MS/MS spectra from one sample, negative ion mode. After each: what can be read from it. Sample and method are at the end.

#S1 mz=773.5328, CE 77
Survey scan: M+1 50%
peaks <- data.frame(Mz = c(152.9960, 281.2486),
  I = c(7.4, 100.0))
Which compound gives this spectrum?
Lipid: PG 18:1_18:1 (C42H79O10P, [M-H]-). It comes off at 1.3 min.
Peaks: 152.9960 C3H6O5P-; 281.2486 C18H33O2-

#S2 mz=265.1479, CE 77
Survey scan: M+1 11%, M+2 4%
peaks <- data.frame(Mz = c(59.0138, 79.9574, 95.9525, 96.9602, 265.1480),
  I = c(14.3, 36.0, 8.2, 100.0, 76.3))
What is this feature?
Dodecyl sulfate, CCCCCCCCCCCCOS(=O)(=O)O or a close isomer (C12H26O4S, [M-H]-). Estimated probability 0.91. It comes off at 1.3 min.
Peaks: 59.0138 C2H3O2-; 96.9602 HO4S-; 265.1480 C12H25O4S- precursor
Chance of each structure for C12H26O4S [M-H]-: Dodecyl sulfate, CCCCCCCCCCCCOS(=O)(=O)O (91%); something else (9%)

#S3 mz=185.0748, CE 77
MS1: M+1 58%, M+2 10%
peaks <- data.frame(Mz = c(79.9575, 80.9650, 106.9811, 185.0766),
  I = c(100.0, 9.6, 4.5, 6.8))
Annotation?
No annotation. It comes off at 1.3 min.

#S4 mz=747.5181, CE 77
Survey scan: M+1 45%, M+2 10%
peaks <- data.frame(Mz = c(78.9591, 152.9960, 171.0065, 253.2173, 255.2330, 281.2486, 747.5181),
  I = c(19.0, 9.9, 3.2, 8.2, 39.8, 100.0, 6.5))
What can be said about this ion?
PG 16:0_18:1, C40H77O10P, [M-H]-; phosphatidylglycerol (or its isomer BMP) by its class-specific fragments. It comes off at 1.3 min.
Peaks: 78.9591 O3P-; 152.9960 C3H6O5P-; 253.2173 C16H29O2-; 255.2330 C16H31O2-; 281.2486 C18H33O2-; 747.5181 C40H76O10P- precursor

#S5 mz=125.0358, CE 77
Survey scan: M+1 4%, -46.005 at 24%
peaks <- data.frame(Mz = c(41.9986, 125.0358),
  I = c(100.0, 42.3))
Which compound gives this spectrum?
The ion is C5H5N2O2-. Estimated probability 0.99. It comes off at 1.3 min.
Peaks: 41.9986 CNO-; 125.0358 C5H5N2O2- precursor

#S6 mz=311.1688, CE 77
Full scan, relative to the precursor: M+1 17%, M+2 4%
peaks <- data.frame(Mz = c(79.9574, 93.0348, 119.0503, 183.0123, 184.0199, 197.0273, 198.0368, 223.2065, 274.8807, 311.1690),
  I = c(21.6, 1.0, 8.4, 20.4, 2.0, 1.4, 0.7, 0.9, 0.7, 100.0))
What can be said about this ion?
Likely formula C17H28O3S ([M-H]-, ion C17H27O3S-). Likely class: Benzene and substituted derivatives. Estimated probability 1.00. It comes off at 1.3 min.
Peaks: 93.0348 C6H5O-; 119.0503 C8H7O-; 183.0123 C8H7O3S-; 197.0273 C9H9O3S-; 311.1690 C17H27O3S- precursor
Chance of each structure for C17H28O3S [M-H]-: 4-undecan-3-ylbenzenesulfonic acid, CCCCCCCCC(CC)c1ccc(S(=O)(=O)O)cc1 (14%); 4-undecan-2-ylbenzenesulfonic acid, CCCCCCCCCC(C)c1ccc(S(=O)(=O)O)cc1 (8%); something else (78%)

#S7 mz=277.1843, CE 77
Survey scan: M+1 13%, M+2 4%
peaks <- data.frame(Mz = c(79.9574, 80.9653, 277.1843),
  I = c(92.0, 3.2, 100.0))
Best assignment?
Likely formula C14H30O3S ([M-H]-, ion C14H29O3S-). Likely class: Organic sulfonic acids and derivatives. Estimated probability 0.98. It comes off at 1.3 min.
Chance of each structure for C14H30O3S [M-H]-: tetradecane-1-sulfonic acid, CCCCCCCCCCCCCCS(=O)(=O)O (46%); tetradecane-6-sulfonic acid, CCCCCCCCC(CCCCC)S(=O)(=O)O (3%); tetradecane-5-sulfonic acid, CCCCCCCCCC(CCCC)S(=O)(=O)O (3%); something else (48%)

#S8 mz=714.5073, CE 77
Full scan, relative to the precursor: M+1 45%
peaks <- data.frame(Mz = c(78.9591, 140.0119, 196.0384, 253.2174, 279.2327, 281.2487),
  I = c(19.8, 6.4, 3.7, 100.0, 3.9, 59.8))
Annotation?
Lipid: PE 16:1_18:1 (C39H74NO8P, [M-H]-). It comes off at 1.3 min.
Peaks: 78.9591 O3P-; 140.0119 C2H7NO4P-; 253.2174 C16H29O2-; 281.2487 C18H33O2-

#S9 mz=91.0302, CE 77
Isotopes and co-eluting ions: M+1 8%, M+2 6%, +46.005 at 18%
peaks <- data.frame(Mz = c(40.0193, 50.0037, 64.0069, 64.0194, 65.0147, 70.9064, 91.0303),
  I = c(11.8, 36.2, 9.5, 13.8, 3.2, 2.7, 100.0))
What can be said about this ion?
The ion is C5H3N2-. Estimated probability 1.00. It comes off at 1.3 min.
Peaks: 50.0037 C3N-; 64.0069 C3N2-•; 64.0194 C4H2N-; 65.0147 C3HN2-; 91.0303 C5H3N2- precursor

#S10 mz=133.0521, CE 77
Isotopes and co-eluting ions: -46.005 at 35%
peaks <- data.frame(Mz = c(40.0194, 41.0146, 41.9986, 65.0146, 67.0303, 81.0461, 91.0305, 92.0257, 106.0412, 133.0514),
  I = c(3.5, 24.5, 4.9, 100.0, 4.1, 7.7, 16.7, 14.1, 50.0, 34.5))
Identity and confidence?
The ion is C6H5N4-. Estimated probability 1.00. It comes off at 1.3 min.
Peaks: 65.0146 C3HN2-; 67.0303 C3H3N2-; 91.0305 C5H3N2-; 92.0257 C4H2N3-; 106.0412 C5H4N3-; 133.0514 C6H5N4- precursor

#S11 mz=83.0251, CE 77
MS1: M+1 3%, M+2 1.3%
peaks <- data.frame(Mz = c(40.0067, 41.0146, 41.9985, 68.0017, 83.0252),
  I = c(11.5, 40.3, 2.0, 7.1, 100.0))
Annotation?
Likely formula C3H4N2O ([M-H]-, ion C3H3N2O-). Estimated probability 0.99. It comes off at 1.3 min.
Peaks: 41.9985 CNO-; 68.0017 C2N2O-•; 83.0252 C3H3N2O- precursor
Chance of each structure for C3H4N2O [M-H]-: N-cyanoacetamide, CC(=O)NC#N (43%); something else (57%)

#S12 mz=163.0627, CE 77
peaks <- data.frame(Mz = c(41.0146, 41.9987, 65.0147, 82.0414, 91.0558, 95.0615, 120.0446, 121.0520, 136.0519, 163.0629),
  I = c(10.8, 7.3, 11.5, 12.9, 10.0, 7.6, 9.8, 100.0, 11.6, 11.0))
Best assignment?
Likely formula C7H8N4O ([M-H]-, ion C7H7N4O-). Estimated probability 0.97. It comes off at 1.3 min.
Peaks: 41.9987 CNO-; 65.0147 C3HN2-; 82.0414 C3H4N3-; 95.0615 C5H7N2-; 121.0520 C5H5N4-; 136.0519 C6H6N3O-; 163.0629 C7H7N4O- precursor
Chance of each structure for C7H8N4O [M-H]-: 2,5-dimethyl-1H-[1,2,4]triazolo[1,5-a]pyrimidin-7-one, Cc1cc(=O)n2[nH]c(C)nc2n1 (14%); 2-amino-5-methyl-6H-pyrazolo[1,5-a]pyrimidin-7-one, CC1=Nc2cc(N)nn2C(=O)C1 (3%); something else (83%)

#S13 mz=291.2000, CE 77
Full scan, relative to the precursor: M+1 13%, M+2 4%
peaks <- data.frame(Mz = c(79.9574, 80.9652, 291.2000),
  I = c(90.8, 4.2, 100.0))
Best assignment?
Likely formula C15H32O3S ([M-H]-, ion C15H31O3S-). Likely class: Organic sulfonic acids and derivatives. Estimated probability 0.97. It comes off at 1.3 min.
Peaks: 80.9652 HO3S-; 291.2000 C15H31O3S- precursor
Chance of each structure for C15H32O3S [M-H]-: pentadecane-1-sulfonic acid, CCCCCCCCCCCCCCCS(=O)(=O)O (30%); pentadecane-4-sulfonic acid, CCCCCCCCCCCC(CCC)S(=O)(=O)O (3%); something else (67%)

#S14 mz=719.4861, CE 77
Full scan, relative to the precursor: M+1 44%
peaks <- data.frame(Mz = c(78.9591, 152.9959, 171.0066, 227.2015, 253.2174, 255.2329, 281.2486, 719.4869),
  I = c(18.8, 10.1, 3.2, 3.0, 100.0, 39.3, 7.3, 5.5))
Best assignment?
Fragments are those of a phosphatidylglycerol (or its isomer BMP). Mass fits PG 16:0_16:1, C38H73O10P, as [M-H]-. Double-bond positions are not determined. It comes off at 1.3 min.
Peaks: 78.9591 O3P-; 152.9959 C3H6O5P-; 253.2174 C16H29O2-; 255.2329 C16H31O2-; 281.2486 C18H33O2-; 719.4869 C38H72O10P- precursor

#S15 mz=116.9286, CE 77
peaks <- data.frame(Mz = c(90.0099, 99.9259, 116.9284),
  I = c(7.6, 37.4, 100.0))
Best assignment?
No confident match or formula. It comes off at 1.3 min.

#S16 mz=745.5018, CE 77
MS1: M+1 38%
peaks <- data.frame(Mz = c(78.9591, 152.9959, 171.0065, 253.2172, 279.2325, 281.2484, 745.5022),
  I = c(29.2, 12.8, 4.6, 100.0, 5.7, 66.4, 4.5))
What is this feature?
PG 16:1_18:1, C40H75O10P, [M-H]-; phosphatidylglycerol (or its isomer BMP) by its class-specific fragments. Chain lengths come from the fragments; sn-positions and double-bond positions are open. It comes off at 1.3 min.
Peaks: 78.9591 O3P-; 152.9959 C3H6O5P-; 171.0065 C3H8O6P-; 253.2172 C16H29O2-; 279.2325 C18H31O2-; 281.2484 C18H33O2-; 745.5022 C40H74O10P- precursor

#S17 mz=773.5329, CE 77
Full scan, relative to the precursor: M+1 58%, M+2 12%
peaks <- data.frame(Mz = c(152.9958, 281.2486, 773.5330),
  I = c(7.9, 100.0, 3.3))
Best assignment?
PG 18:1_18:1, C42H79O10P, [M-H]-; phosphatidylglycerol (or its isomer BMP) by its class-specific fragments. It comes off at 1.4 min.
Peaks: 152.9958 C3H6O5P-; 281.2486 C18H33O2-; 773.5330 C42H78O10P- precursor

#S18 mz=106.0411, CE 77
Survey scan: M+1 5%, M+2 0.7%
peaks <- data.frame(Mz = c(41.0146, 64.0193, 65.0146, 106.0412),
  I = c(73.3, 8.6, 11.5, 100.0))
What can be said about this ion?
Likely formula C5H5N3 ([M-H]-, ion C5H4N3-). Estimated probability 0.90. It comes off at 1.4 min.
Peaks: 64.0193 C4H2N-; 65.0146 C3HN2-; 106.0412 C5H4N3- precursor
Chance of each structure for C5H5N3 [M-H]-: 5-ethynyl-1H-imidazol-2-amine, C#Cc1cnc(N)[nH]1 (11%); CC(CC#N)=NC#N (in silico) (4%); something else (85%)

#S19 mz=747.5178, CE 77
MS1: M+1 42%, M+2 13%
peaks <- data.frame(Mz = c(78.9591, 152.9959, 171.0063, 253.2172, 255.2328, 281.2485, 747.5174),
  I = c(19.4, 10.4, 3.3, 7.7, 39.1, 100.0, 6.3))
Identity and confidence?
phosphatidylglycerol (or its isomer BMP); PG 16:0_18:1; C40H77O10P; [M-H]-. It comes off at 1.4 min.
Peaks: 78.9591 O3P-; 152.9959 C3H6O5P-; 253.2172 C16H29O2-; 255.2328 C16H31O2-; 281.2485 C18H33O2-; 747.5174 C40H76O10P- precursor

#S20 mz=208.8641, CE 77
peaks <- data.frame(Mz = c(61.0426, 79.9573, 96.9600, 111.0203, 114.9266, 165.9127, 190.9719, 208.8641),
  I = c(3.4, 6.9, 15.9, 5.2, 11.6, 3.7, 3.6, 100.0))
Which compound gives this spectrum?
No confident match or formula. It comes off at 1.4 min.

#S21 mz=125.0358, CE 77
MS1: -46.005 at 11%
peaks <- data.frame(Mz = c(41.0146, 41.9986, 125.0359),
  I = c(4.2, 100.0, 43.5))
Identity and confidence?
The ion is C5H5N2O2-. Estimated probability 1.00. It comes off at 1.4 min.
Peaks: 41.9986 CNO-; 125.0359 C5H5N2O2- precursor

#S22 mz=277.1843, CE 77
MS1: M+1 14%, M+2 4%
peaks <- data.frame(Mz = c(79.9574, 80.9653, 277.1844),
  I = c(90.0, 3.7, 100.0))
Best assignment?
Likely formula C14H30O3S ([M-H]-, ion C14H29O3S-). Likely class: Organic sulfonic acids and derivatives. Estimated probability 0.98. It comes off at 1.4 min.
Peaks: 80.9653 HO3S-; 277.1844 C14H29O3S- precursor
Chance of each structure for C14H30O3S [M-H]-: tetradecane-1-sulfonic acid, CCCCCCCCCCCCCCS(=O)(=O)O (46%); tetradecane-6-sulfonic acid, CCCCCCCCC(CCCCC)S(=O)(=O)O (3%); tetradecane-5-sulfonic acid, CCCCCCCCCC(CCCC)S(=O)(=O)O (3%); something else (48%)

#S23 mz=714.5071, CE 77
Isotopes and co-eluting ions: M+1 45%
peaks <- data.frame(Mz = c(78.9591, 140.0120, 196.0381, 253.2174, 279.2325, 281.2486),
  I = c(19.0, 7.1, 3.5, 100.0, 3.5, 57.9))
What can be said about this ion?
Head-group and chain ions give phosphatidylethanolamine: PE 16:1_18:1, C39H74NO8P, [M-H]-. Double-bond positions are not determined. It comes off at 1.4 min.
Peaks: 78.9591 O3P-; 140.0120 C2H7NO4P-; 253.2174 C16H29O2-; 281.2486 C18H33O2-

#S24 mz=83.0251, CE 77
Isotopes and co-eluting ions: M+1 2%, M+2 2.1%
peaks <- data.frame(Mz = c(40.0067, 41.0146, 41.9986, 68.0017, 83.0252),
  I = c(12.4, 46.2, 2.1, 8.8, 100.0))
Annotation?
Likely formula C3H4N2O ([M-H]-, ion C3H3N2O-). Estimated probability 0.99. It comes off at 1.4 min.
Peaks: 41.9986 CNO-; 68.0017 C2N2O-•; 83.0252 C3H3N2O- precursor
Chance of each structure for C3H4N2O [M-H]-: N-cyanoacetamide, CC(=O)NC#N (43%); something else (57%)

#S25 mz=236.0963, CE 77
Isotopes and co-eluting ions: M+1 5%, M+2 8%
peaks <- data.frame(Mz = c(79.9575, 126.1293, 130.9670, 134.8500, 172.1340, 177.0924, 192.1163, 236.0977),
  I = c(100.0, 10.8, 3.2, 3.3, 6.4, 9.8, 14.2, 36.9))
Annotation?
Likely formula C9H19NO4S ([M-H]-, ion C9H18NO4S-). Estimated probability 0.97. It comes off at 1.4 min.
Peaks: 126.1293 C8H16N-; 172.1340 C9H18NO2-; 236.0977 C9H18NO4S- precursor
Chance of each structure for C9H19NO4S [M-H]-: (dibutylamino)-oxomethanesulfonic acid, CCCCN(CCCC)C(=O)S(=O)(=O)O (11%); something else (89%)

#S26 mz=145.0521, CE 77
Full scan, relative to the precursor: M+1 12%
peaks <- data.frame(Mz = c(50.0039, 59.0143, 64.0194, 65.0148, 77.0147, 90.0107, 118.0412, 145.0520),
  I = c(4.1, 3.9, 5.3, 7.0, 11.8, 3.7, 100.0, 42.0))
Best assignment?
The ion is C7H5N4-. Estimated probability 1.00. It comes off at 1.4 min.
Peaks: 50.0039 C3N-; 64.0194 C4H2N-; 65.0148 C3HN2-; 77.0147 C4HN2-; 118.0412 C6H4N3-; 145.0520 C7H5N4- precursor

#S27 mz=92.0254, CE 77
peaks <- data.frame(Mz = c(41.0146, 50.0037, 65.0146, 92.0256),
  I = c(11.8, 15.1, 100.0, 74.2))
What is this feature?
Likely formula C4H3N3 ([M-H]-, ion C4H2N3-). Estimated probability 0.99. It comes off at 1.4 min.
Peaks: 50.0037 C3N-; 65.0146 C3HN2-; 92.0256 C4H2N3- precursor

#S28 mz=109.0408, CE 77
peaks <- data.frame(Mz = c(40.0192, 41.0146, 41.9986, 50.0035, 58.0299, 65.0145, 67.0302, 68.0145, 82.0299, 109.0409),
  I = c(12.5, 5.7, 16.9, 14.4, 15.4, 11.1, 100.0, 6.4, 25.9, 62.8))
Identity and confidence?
Likely formula C5H6N2O ([M-H]-, ion C5H5N2O-). Estimated probability 0.98. It comes off at 1.4 min.
Peaks: 40.0192 C2H2N-; 41.9986 CNO-; 50.0035 C3N-; 65.0145 C3HN2-; 67.0302 C3H3N2-; 68.0145 C3H2NO-; 82.0299 C4H4NO-; 109.0409 C5H5N2O- precursor
Chance of each structure for C5H6N2O [M-H]-: N-[(Z)-2-cyanoethenyl]acetamide, CC(=O)NC=CC#N (30%); N-(1-cyanoethenyl)acetamide, C=C(C#N)NC(C)=O (8%); something else (62%)

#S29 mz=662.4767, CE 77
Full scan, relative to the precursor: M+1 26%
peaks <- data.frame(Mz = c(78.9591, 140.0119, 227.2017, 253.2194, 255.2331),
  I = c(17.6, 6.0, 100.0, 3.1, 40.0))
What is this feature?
Lipid: PE 14:0_16:0 (C35H70NO8P, [M-H]-). It comes off at 1.4 min.
Peaks: 78.9591 O3P-; 140.0119 C2H7NO4P-; 227.2017 C14H27O2-; 255.2331 C16H31O2-

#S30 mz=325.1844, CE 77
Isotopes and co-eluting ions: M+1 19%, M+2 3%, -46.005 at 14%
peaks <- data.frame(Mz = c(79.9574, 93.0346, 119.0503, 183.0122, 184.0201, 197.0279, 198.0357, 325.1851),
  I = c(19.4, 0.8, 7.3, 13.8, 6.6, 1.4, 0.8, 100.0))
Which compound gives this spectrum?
The ion is C18H29O3S-. Likely class: Benzene and substituted derivatives. Estimated probability 1.00. It comes off at 1.4 min.
Peaks: 93.0346 C6H5O-; 119.0503 C8H7O-; 183.0122 C8H7O3S-; 184.0201 C8H8O3S-•; 197.0279 C9H9O3S-; 325.1851 C18H29O3S- precursor

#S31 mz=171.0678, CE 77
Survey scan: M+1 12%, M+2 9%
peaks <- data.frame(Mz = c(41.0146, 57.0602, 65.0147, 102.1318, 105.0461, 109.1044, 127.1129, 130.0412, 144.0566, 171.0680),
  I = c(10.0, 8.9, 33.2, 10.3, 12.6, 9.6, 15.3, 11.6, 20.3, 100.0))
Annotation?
Likely formula C9H8N4 ([M-H]-, ion C9H7N4-). Estimated probability 0.92. It comes off at 1.4 min.
Peaks: 65.0147 C3HN2-; 105.0461 C6H5N2-; 130.0412 C7H4N3-; 144.0566 C8H6N3-; 171.0680 C9H7N4- precursor
Chance of each structure for C9H8N4 [M-H]-: 2,2-dimethylpropane-1,1,3,3-tetracarbonitrile, CC(C)(C(C#N)C#N)C(C#N)C#N (15%); 2-ethylpropane-1,1,3,3-tetracarbonitrile, CCC(C(C#N)C#N)C(C#N)C#N (15%); something else (70%)

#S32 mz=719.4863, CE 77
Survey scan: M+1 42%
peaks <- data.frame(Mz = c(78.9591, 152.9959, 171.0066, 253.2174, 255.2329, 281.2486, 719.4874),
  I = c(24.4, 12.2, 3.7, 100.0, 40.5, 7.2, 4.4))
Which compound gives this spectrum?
phosphatidylglycerol (or its isomer BMP); PG 16:0_16:1; C38H73O10P; [M-H]-. It comes off at 1.4 min.
Peaks: 78.9591 O3P-; 152.9959 C3H6O5P-; 253.2174 C16H29O2-; 255.2329 C16H31O2-; 281.2486 C18H33O2-; 719.4874 C38H72O10P- precursor

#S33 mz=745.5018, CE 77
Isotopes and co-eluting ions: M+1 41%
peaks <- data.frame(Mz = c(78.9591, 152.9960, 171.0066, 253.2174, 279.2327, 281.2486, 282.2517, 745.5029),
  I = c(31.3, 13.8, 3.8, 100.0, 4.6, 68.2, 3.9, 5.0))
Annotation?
PG 16:1_18:1, C40H75O10P, [M-H]-; phosphatidylglycerol (or its isomer BMP) by its class-specific fragments. It comes off at 1.4 min.
Peaks: 78.9591 O3P-; 152.9960 C3H6O5P-; 253.2174 C16H29O2-; 279.2327 C18H31O2-; 281.2486 C18H33O2-; 745.5029 C40H74O10P- precursor

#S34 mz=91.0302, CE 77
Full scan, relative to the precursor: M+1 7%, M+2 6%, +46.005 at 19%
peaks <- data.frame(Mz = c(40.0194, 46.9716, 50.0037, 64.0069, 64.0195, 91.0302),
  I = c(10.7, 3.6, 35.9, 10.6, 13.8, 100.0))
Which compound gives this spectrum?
The ion is C5H3N2-. Estimated probability 1.00. It comes off at 1.4 min.
Peaks: 50.0037 C3N-; 64.0069 C3N2-•; 64.0195 C4H2N-; 91.0302 C5H3N2- precursor

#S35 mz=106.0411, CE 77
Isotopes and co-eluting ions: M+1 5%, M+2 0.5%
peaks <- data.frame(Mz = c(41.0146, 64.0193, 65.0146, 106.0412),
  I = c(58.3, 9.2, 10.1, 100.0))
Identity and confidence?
Likely formula C5H5N3 ([M-H]-, ion C5H4N3-). Estimated probability 0.90. It comes off at 1.4 min.
Peaks: 64.0193 C4H2N-; 65.0146 C3HN2-; 106.0412 C5H4N3- precursor
Chance of each structure for C5H5N3 [M-H]-: 5-ethynyl-1H-imidazol-2-amine, C#Cc1cnc(N)[nH]1 (11%); CC(CC#N)=NC#N (in silico) (4%); something else (85%)

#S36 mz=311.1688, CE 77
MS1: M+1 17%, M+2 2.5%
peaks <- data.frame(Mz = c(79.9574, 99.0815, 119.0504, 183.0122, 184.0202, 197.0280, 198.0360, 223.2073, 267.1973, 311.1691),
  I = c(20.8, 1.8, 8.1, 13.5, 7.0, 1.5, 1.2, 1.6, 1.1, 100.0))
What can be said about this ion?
Likely formula C17H28O3S ([M-H]-, ion C17H27O3S-). Likely class: Benzene and substituted derivatives. Estimated probability 0.98. It comes off at 1.4 min.
Peaks: 99.0815 C6H11O-; 119.0504 C8H7O-; 183.0122 C8H7O3S-; 184.0202 C8H8O3S-•; 197.0280 C9H9O3S-; 223.2073 C15H27O-; 267.1973 C16H27O3-; 311.1691 C17H27O3S- precursor
Chance of each structure for C17H28O3S [M-H]-: 4-undecan-3-ylbenzenesulfonic acid, CCCCCCCCC(CC)c1ccc(S(=O)(=O)O)cc1 (8%); 4-undecan-2-ylbenzenesulfonic acid, CCCCCCCCCC(C)c1ccc(S(=O)(=O)O)cc1 (8%); something else (84%)

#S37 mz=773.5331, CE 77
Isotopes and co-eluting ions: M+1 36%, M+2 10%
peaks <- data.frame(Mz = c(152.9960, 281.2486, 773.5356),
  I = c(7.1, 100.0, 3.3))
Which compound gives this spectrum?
Head-group and chain ions give phosphatidylglycerol (or its isomer BMP): PG 18:1_18:1, C42H79O10P, [M-H]-. It comes off at 1.4 min.
Peaks: 152.9960 C3H6O5P-; 281.2486 C18H33O2-; 773.5356 C42H78O10P- precursor

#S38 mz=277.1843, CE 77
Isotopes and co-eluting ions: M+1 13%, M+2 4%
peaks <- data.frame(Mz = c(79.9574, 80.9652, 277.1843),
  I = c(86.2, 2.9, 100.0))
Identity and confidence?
Likely formula C14H30O3S ([M-H]-, ion C14H29O3S-). Likely class: Organic sulfonic acids and derivatives. Estimated probability 0.98. It comes off at 1.4 min.
Chance of each structure for C14H30O3S [M-H]-: tetradecane-1-sulfonic acid, CCCCCCCCCCCCCCS(=O)(=O)O (46%); tetradecane-6-sulfonic acid, CCCCCCCCC(CCCCC)S(=O)(=O)O (3%); tetradecane-5-sulfonic acid, CCCCCCCCCC(CCCC)S(=O)(=O)O (3%); something else (48%)

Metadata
Organism or sample type: Escherichia coli
Instrument: Thermo Orbitrap Exploris 240
Run details: time: 0 h; strain: clinical isolate; treatment: untreated growth control; material: bacterial cell pellet
Dataset: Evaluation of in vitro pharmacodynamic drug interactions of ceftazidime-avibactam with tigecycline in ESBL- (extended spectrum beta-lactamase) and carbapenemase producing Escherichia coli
